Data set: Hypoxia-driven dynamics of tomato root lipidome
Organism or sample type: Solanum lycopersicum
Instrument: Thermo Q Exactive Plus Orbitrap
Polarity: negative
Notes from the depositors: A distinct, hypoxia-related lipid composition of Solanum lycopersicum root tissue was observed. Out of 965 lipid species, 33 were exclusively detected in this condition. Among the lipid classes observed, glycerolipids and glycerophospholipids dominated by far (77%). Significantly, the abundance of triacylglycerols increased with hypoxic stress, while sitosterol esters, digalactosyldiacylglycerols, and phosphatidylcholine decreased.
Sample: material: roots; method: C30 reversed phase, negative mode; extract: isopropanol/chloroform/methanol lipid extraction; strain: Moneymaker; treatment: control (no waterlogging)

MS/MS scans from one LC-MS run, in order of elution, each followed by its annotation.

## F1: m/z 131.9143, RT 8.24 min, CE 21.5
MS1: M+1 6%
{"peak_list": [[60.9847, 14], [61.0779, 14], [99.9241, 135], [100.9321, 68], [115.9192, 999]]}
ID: Not annotated.

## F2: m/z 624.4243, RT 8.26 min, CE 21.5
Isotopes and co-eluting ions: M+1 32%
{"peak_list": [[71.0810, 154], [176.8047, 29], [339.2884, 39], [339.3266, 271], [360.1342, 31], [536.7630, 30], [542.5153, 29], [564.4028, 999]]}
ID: [M+HCOO]- of LPC 22:0, C30H62NO7P (rule-based lipid annotation).
Annotated peaks: 564.4028 C29H59NO7P- (loss of C2H4O2); 339.3266 C22H43O2-

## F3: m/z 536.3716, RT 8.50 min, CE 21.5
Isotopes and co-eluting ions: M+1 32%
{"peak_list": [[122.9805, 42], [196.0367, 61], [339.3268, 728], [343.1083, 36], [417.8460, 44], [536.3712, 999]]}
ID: Lipid: LPE 22:0 (C27H56NO7P, [M-H]-).
Annotated peaks: 536.3712 C27H55NO7P- (precursor); 339.3268 C22H43O2-

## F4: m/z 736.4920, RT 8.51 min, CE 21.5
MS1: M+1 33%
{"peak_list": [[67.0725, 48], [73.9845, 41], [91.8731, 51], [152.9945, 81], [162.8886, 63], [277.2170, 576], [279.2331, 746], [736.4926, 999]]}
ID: Ion C41H71NO8P-, likely [M-H]- of C41H72NO8P; structure open. Class: Glycerophospholipids. (p = 0.99).
Annotated peaks: 736.4926 C41H71NO8P- (precursor); 279.2331 C18H31O2-; 277.2170 C18H29O2-

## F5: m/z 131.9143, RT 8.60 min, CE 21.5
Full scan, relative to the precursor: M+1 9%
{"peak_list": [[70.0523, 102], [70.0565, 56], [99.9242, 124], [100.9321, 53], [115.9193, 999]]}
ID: Unknown.

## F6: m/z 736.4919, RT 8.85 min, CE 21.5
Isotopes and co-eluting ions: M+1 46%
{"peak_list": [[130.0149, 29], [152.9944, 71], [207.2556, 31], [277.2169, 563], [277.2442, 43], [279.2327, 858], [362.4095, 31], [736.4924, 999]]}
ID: Ion C41H71NO8P-, likely [M-H]- of C41H72NO8P; structure open. Class: Glycerophospholipids. (p = 1.00).
Annotated peaks: 736.4924 C41H71NO8P- (precursor); 279.2327 C18H31O2-; 277.2169 C18H29O2-

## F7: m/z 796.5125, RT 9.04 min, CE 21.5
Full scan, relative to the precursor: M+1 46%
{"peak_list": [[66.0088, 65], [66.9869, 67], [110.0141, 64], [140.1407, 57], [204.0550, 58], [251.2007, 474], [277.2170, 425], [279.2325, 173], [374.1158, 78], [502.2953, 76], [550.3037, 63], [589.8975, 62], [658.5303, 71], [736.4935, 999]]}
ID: Head-group and chain ions give phosphatidylcholine: PC 16:2_18:3, C42H74NO8P, [M+HCOO]-.
Annotated peaks: 374.1158 C19H21NO5P-; 279.2325 C18H31O2-; 277.2170 C18H29O2-; 251.2007 C16H27O2-

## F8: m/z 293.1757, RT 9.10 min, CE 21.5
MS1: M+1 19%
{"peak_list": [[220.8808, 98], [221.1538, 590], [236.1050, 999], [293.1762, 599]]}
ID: The ion is C17H25O4-. (p = 0.99).
Annotated peaks: 293.1762 C17H25O4- (precursor); 236.1050 C13H16O4-•; 221.1538 C14H21O2- (loss of C3H4O2)
